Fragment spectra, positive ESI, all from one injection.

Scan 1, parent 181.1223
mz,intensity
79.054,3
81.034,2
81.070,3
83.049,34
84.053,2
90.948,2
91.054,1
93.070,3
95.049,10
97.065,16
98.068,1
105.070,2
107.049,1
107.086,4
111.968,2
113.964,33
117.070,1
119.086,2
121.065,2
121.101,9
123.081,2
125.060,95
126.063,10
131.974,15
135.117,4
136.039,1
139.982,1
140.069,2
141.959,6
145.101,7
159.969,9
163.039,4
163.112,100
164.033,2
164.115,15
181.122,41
Likely formula C11H16O2 ([M+H]+, ion C11H17O2+). Retention time: 131 s.
Peak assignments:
m/z 83.049 C5H7O+ (C6H10O lost)
m/z 95.049 C6H7O+ (C5H10O lost)
m/z 97.065 C6H9O+ (C5H8O lost)
m/z 107.086 C8H11+ (C3H6O2 lost)
m/z 121.101 C9H13+ (C2H4O2 lost)
m/z 125.060 C7H9O2+ (C4H8 lost)
m/z 135.117 C10H15+ (CH2O2 lost)
m/z 145.101 C11H13+ (2 H2O lost)
m/z 163.112 C11H15O+ (H2O lost)
m/z 181.122 C11H17O2+ precursor

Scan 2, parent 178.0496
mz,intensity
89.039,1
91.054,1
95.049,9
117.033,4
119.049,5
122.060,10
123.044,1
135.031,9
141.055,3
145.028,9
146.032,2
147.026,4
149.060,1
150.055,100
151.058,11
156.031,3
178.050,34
Composition C9H8NO3+; not identified further. Retention time: 125 s.
Peak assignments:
m/z 95.049 C6H7O+ (C3HNO2 lost)
m/z 119.049 C8H7O+ (CHNO2 lost)
m/z 122.060 C7H8NO+ (C2O2 lost)
m/z 150.055 C8H8NO2+ (CO lost)
m/z 178.050 C9H8NO3+ precursor

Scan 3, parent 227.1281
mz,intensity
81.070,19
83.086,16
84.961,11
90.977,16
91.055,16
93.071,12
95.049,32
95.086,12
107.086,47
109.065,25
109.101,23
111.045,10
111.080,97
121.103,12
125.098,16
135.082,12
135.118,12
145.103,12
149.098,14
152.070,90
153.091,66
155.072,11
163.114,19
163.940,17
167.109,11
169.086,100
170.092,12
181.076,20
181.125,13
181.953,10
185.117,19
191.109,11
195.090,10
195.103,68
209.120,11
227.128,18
Likely formula C12H18O4 ([M+H]+, ion C12H19O4+). Likely class: Keto acids and derivatives. Retention time: 168 s.
Peak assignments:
m/z 81.070 C6H9+ (C6H10O4 lost)
m/z 83.086 C6H11+ (C6H8O4 lost)
m/z 91.055 C7H7+ (C5H12O4 lost)
m/z 93.071 C7H9+ (C5H10O4 lost)
m/z 95.049 C6H7O+ (C6H12O3 lost)
m/z 95.086 C7H11+ (C5H8O4 lost)
m/z 107.086 C8H11+ (C4H8O4 lost)
m/z 109.065 C7H9O+ (C5H10O3 lost)
m/z 109.101 C8H13+ (C4H6O4 lost)
m/z 111.080 C7H11O+ (C5H8O3 lost)
m/z 153.091 C9H13O2+ (C3H6O2 lost)
m/z 169.086 C9H13O3+ (C3H6O lost)
m/z 185.117 C10H17O3+ (C2H2O lost)
m/z 227.128 C12H19O4+ precursor

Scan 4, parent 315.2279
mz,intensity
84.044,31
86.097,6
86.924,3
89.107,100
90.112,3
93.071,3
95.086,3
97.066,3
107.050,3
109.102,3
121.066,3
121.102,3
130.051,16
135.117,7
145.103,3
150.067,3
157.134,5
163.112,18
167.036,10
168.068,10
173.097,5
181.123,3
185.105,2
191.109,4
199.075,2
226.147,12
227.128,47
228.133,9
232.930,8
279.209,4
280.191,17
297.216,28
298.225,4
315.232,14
Tentative composition C16H31N2O4+. Retention time: 139 s.
Peak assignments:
m/z 84.044 C4H6NO+
m/z 86.097 C5H12N+
m/z 89.107 C4H13N2+
m/z 135.117 C10H15+ (C6H16N2O4 lost)
m/z 157.134 C8H17N2O+ (C8H14O3 lost)
m/z 163.112 C11H15O+ (C5H16N2O3 lost)
m/z 227.128 C12H19O4+ (C4H12N2 lost)
m/z 280.191 C16H26NO3+ (H2O + NH3 lost)
m/z 297.216 C16H29N2O3+ (H2O lost)

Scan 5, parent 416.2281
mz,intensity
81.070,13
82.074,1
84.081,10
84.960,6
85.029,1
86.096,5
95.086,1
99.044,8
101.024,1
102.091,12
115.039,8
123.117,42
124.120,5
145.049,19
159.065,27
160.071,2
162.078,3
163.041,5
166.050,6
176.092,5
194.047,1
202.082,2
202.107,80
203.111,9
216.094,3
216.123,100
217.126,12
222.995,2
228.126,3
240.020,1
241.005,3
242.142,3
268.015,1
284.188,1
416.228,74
Likely formula C20H33NO8 ([M+H]+, ion C20H34NO8+). Retention time: 130 s.
Peak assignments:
m/z 81.070 C6H9+
m/z 84.081 C5H10N+
m/z 86.096 C5H12N+
m/z 99.044 C5H7O2+
m/z 102.091 C5H12NO+
m/z 115.039 C5H7O3+
m/z 123.117 C9H15+
m/z 145.049 C6H9O4+
m/z 159.065 C7H11O4+
m/z 166.050 C8H8NO3+
m/z 176.092 C7H14NO4+
m/z 202.107 C9H16NO4+
m/z 216.123 C10H18NO4+
m/z 416.228 C20H34NO8+ precursor

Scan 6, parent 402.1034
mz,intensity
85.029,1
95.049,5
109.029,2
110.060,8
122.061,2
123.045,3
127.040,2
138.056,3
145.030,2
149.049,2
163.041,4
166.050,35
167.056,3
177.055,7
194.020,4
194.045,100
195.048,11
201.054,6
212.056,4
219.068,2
Likely formula C16H19NO11 ([M+H]+, ion C16H20NO11+). Retention time: 146 s.
Peak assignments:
m/z 95.049 C6H7O+
m/z 110.060 C6H8NO+
m/z 166.050 C8H8NO3+
m/z 177.055 C10H9O3+
m/z 194.045 C9H8NO4+
m/z 201.054 C12H9O3+
m/z 212.056 C9H10NO5+ (C7H10O6 lost)

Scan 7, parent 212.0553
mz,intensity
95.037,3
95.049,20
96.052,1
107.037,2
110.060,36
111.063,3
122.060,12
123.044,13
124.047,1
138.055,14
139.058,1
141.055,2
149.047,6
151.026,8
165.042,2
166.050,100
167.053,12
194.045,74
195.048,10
Composition C9H10NO5+; not identified further. Likely class: Benzoxazines. Retention time: 123 s.
Peak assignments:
m/z 95.049 C6H7O+ (C3H3NO4 lost)
m/z 110.060 C6H8NO+ (C3H2O4 lost)
m/z 122.060 C7H8NO+ (C2H2O4 lost)
m/z 123.044 C7H7O2+ (C2H3NO3 lost)
m/z 138.055 C7H8NO2+ (C2H2O3 lost)
m/z 166.050 C8H8NO3+ (CH2O2 lost)
m/z 194.045 C9H8NO4+ (H2O lost)

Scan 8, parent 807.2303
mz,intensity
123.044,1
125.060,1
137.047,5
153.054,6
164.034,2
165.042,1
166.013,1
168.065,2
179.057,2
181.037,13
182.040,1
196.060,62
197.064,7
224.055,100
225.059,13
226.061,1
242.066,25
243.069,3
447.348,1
Composition C32H43N2O22+; not identified further. Likely class: Organooxygen compounds. Retention time: 121 s.
Possible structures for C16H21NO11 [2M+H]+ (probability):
0.30 COc1ccc2c(c1OC)OC(OC1OC(CO)C(O)C(O)C1O)C(=O)N2O
0.70 other
Peak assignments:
m/z 153.054 C8H9O3+
m/z 181.037 C8H7NO4+•
m/z 196.060 C9H10NO4+
m/z 224.055 C10H10NO5+
m/z 242.066 C10H12NO6+

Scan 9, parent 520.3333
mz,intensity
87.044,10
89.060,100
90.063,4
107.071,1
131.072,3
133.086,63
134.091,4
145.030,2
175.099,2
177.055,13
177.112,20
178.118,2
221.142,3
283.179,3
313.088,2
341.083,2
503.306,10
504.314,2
[M+NH4]+ of undecaethylene glycol (C22H46O12); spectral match. OCCOCCOCCOCCOCCOCCOCCOCCOCCOCCOCCO. Class: Organic oxygen compounds / Organooxygen compounds. Retention time: 138 s.
Peak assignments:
m/z 87.044 C4H7O2+
m/z 89.060 C4H9O2+ from *CCOCCO
m/z 133.086 C6H13O3+ from *CCOCCOCCO
m/z 177.112 C8H17O4+ from *CCOCCOCCOCCO
m/z 503.306 C22H47O12+ (NH3 lost)

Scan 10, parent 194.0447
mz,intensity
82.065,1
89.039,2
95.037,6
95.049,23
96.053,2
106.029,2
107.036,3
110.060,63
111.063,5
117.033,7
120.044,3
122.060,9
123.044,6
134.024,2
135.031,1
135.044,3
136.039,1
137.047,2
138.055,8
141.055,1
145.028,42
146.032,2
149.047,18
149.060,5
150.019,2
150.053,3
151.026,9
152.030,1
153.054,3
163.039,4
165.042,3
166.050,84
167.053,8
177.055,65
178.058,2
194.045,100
Composition C9H8NO4+; not identified further. Possibly formed in the source. Retention time: 123 s.
Peak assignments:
m/z 95.049 C6H7O+ (C3HNO3 lost)
m/z 110.060 C6H8NO+ (C3O3 lost)
m/z 117.033 C8H5O+ (CH3NO3 lost)
m/z 122.060 C7H8NO+ (C2O3 lost)
m/z 123.044 C7H7O2+ (C2HNO2 lost)
m/z 135.044 C8H7O2+ (CHNO2 lost)
m/z 138.055 C7H8NO2+ (C2O2 lost)
m/z 149.047 C8H7NO2+•
m/z 151.026 C7H5NO3+•
m/z 166.050 C8H8NO3+ (CO lost)
m/z 194.045 C9H8NO4+ precursor

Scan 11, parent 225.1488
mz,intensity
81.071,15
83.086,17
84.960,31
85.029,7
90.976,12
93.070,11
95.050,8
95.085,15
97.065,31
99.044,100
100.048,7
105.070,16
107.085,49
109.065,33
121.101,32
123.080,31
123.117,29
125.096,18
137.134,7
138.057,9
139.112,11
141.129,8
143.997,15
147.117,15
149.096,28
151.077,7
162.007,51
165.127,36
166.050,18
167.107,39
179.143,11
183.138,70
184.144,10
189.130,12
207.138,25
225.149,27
Likely formula C13H20O3 ([M+H]+, ion C13H21O3+). Retention time: 160 s.
Peak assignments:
m/z 81.071 C6H9+ (C7H12O3 lost)
m/z 83.086 C6H11+ (C7H10O3 lost)
m/z 85.029 C4H5O2+ (C9H16O lost)
m/z 93.070 C7H9+ (C6H12O3 lost)
m/z 95.050 C6H7O+ (C7H14O2 lost)
m/z 95.085 C7H11+ (C6H10O3 lost)
m/z 97.065 C6H9O+ (C7H12O2 lost)
m/z 99.044 C5H7O2+ (C8H14O lost)
m/z 105.070 C8H9+ (C5H12O3 lost)
m/z 107.085 C8H11+ (C5H10O3 lost)
m/z 109.065 C7H9O+ (C6H12O2 lost)
m/z 121.101 C9H13+ (C4H8O3 lost)
m/z 123.080 C8H11O+ (C5H10O2 lost)
m/z 123.117 C9H15+ (C4H6O3 lost)
m/z 125.096 C8H13O+ (C5H8O2 lost)
m/z 139.112 C9H15O+ (C4H6O2 lost)
m/z 147.117 C11H15+ (C2H6O3 lost)
m/z 149.096 C10H13O+ (C3H8O2 lost)
m/z 165.127 C11H17O+ (C2H4O2 lost)
m/z 167.107 C10H15O2+ (C3H6O lost)
m/z 179.143 C12H19O+ (CH2O2 lost)
m/z 183.138 C11H19O2+ (C2H2O lost)
m/z 207.138 C13H19O2+ (H2O lost)
m/z 225.149 C13H21O3+ precursor

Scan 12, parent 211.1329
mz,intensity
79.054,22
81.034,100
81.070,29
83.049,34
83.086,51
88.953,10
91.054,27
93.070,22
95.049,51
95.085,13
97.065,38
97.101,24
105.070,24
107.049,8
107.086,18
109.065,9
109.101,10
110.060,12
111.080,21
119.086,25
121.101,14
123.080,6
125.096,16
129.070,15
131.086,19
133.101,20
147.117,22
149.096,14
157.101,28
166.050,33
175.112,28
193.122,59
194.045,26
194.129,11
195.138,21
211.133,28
Composition C12H19O3+; not identified further. Retention time: 173 s.
Peak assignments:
m/z 79.054 C6H7+ (C6H12O3 lost)
m/z 81.034 C5H5O+ (C7H14O2 lost)
m/z 81.070 C6H9+ (C6H10O3 lost)
m/z 83.049 C5H7O+ (C7H12O2 lost)
m/z 83.086 C6H11+ (C6H8O3 lost)
m/z 91.054 C7H7+ (C5H12O3 lost)
m/z 93.070 C7H9+ (C5H10O3 lost)
m/z 95.049 C6H7O+ (C6H12O2 lost)
m/z 95.085 C7H11+ (C5H8O3 lost)
m/z 97.065 C6H9O+ (C6H10O2 lost)
m/z 97.101 C7H13+ (C5H6O3 lost)
m/z 105.070 C8H9+ (C4H10O3 lost)
m/z 107.049 C7H7O+ (C5H12O2 lost)
m/z 107.086 C8H11+ (C4H8O3 lost)
m/z 109.065 C7H9O+ (C5H10O2 lost)
m/z 109.101 C8H13+ (C4H6O3 lost)
m/z 111.080 C7H11O+ (C5H8O2 lost)
m/z 119.086 C9H11+ (C3H8O3 lost)
m/z 121.101 C9H13+ (C3H6O3 lost)
m/z 123.080 C8H11O+ (C4H8O2 lost)
m/z 125.096 C8H13O+ (C4H6O2 lost)
m/z 129.070 C10H9+ (C2H10O3 lost)
m/z 131.086 C10H11+ (C2H8O3 lost)
m/z 133.101 C10H13+ (C2H6O3 lost)
m/z 147.117 C11H15+ (CH2O2 + H2O lost)
m/z 149.096 C10H13O+ (C2H6O2 lost)
m/z 157.101 C12H13+ (3 H2O lost)
m/z 175.112 C12H15O+ (2 H2O lost)
m/z 193.122 C12H17O2+ (H2O lost)
m/z 211.133 C12H19O3+ precursor

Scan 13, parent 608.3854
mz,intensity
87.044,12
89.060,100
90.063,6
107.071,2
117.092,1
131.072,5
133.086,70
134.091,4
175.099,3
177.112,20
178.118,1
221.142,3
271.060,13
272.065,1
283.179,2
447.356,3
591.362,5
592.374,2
Level 3: C26H54O14 | [M+NH4]+ | HO-PEG13-OH or isomer | OCCOCCOCCOCCOCCOCCOCCOCCOCCOCCOCCOCCOCCO. Retention time: 147 s.
Peak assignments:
m/z 87.044 C4H7O2+
m/z 89.060 C4H9O2+
m/z 133.086 C6H13O3+
m/z 177.112 C8H17O4+

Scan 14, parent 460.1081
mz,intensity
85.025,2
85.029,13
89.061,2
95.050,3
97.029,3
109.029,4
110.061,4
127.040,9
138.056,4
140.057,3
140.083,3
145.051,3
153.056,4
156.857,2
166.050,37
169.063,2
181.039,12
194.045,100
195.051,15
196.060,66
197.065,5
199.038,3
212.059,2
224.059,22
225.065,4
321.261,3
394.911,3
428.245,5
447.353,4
Likely formula C18H21NO13 ([M+H]+, ion C18H22NO13+). Retention time: 141 s.
Possible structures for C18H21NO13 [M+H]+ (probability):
0.13 COc1ccc2c(c1)OC(OC1OC(COC(=O)CC(=O)O)C(O)C(O)C1O)C(=O)N2O (in silico)
0.87 other
Peak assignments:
m/z 85.029 C4H5O2+
m/z 109.029 C6H5O2+
m/z 110.061 C6H8NO+
m/z 166.050 C8H8NO3+
m/z 194.045 C9H8NO4+
m/z 196.060 C9H10NO4+

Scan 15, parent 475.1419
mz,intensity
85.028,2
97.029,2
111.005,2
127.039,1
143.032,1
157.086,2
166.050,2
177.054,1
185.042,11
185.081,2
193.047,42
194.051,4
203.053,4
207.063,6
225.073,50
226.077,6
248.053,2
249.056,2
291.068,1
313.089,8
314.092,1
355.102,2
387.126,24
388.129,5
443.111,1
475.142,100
Likely formula C18H28O13 ([M+Na]+, ion C18H28NaO13+). Retention time: 123 s.
Peak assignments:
m/z 111.005 C3H4NaO3+
m/z 185.042 C6H10NaO5+
m/z 193.047 C8H10NaO4+
m/z 203.053 C6H12NaO6+
m/z 207.063 C9H12NaO4+
m/z 225.073 C9H14NaO5+
m/z 249.056 C16H9O3+
m/z 313.089 C12H18NaO8+ (C6H10O5 lost)
m/z 387.126 C15H24NaO10+ (C3H4O3 lost)
m/z 475.142 C18H28NaO13+ precursor

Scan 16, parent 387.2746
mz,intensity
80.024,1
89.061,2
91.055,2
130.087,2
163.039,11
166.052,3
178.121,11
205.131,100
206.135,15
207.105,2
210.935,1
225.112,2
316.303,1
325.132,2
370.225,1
Composition C20H36N4NaO2+; not identified further. Retention time: 173 s.
Peak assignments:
m/z 178.121 C9H17NNaO+
m/z 205.131 C10H18N2NaO+ (C10H18N2O lost)

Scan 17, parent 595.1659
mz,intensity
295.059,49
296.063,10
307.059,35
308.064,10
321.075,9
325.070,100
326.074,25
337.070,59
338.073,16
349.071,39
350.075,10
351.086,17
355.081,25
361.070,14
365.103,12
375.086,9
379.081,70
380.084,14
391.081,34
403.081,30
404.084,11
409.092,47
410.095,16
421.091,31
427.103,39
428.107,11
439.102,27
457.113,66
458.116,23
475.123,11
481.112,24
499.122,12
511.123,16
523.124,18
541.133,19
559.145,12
[M+H]+, C27H30O15, c1(C2OC(CO)C(O)C(O)C2O)c(O)c(C2OC(CO)C(O)C(O)C2O)c2oc(-c3ccc(O)cc3)cc(=O)c2c1O, Vicenin 2 [level 2] Ambiguous: 5,7-dihydroxy-3-(4-hydroxyphenyl)-6,8-bis[3,4,5-trihydroxy-6-(hydroxymethyl)oxan-2-yl]chromen-4-one (O=c1c(-c2ccc(O)cc2)coc2c(C3OC(CO)C(O)C(O)C3O)c(O)c(C3OC(CO)C(O)C(O)C3O)c(O)c12) fits too. Class: Phenylpropanoids and polyketides / Flavonoids. Retention time: 125 s.
Peak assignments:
m/z 295.059 C17H11O5+
m/z 307.059 C18H11O5+
m/z 321.075 C19H13O5+
m/z 325.070 C18H13O6+
m/z 337.070 C19H13O6+
m/z 351.086 C20H15O6+
m/z 355.081 C19H15O7+
m/z 365.103 C21H17O6+
m/z 427.103 C22H19O9+ (C5H12O6 lost)
m/z 457.113 C23H21O10+ (C4H10O5 lost)
m/z 475.123 C23H23O11+ (C4H8O4 lost)
m/z 481.112 C25H21O10+ (C2H10O5 lost)
m/z 499.122 C25H23O11+ (C2H8O4 lost)
m/z 511.123 C26H23O11+ (CH8O4 lost)
m/z 523.124 C27H23O11+ (H8O4 lost)
m/z 541.133 C27H25O12+ (3 H2O lost)
m/z 559.145 C27H27O13+ (2 H2O lost)

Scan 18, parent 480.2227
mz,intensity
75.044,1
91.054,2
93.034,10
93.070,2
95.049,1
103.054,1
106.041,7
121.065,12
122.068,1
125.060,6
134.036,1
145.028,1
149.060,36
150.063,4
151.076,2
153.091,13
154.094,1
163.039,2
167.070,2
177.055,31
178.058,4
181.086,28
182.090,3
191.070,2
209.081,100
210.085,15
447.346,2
Likely formula C24H30O9 ([M+NH4]+, ion C24H34NO9+). Retention time: 145 s.
Peak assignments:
m/z 93.034 C6H5O+
m/z 121.065 C8H9O+
m/z 125.060 C7H9O2+
m/z 149.060 C9H9O2+
m/z 153.091 C9H13O2+
m/z 177.055 C10H9O3+
m/z 181.086 C10H13O3+
m/z 209.081 C11H13O4+

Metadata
Organism: Zea mays with Bacillus subtilis
Instrument: Q-Exactive
Preparation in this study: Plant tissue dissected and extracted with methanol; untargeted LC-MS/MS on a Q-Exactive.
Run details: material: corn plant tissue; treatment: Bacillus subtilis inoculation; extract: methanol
Project: Corn-Bacillus Interaction V
Keywords: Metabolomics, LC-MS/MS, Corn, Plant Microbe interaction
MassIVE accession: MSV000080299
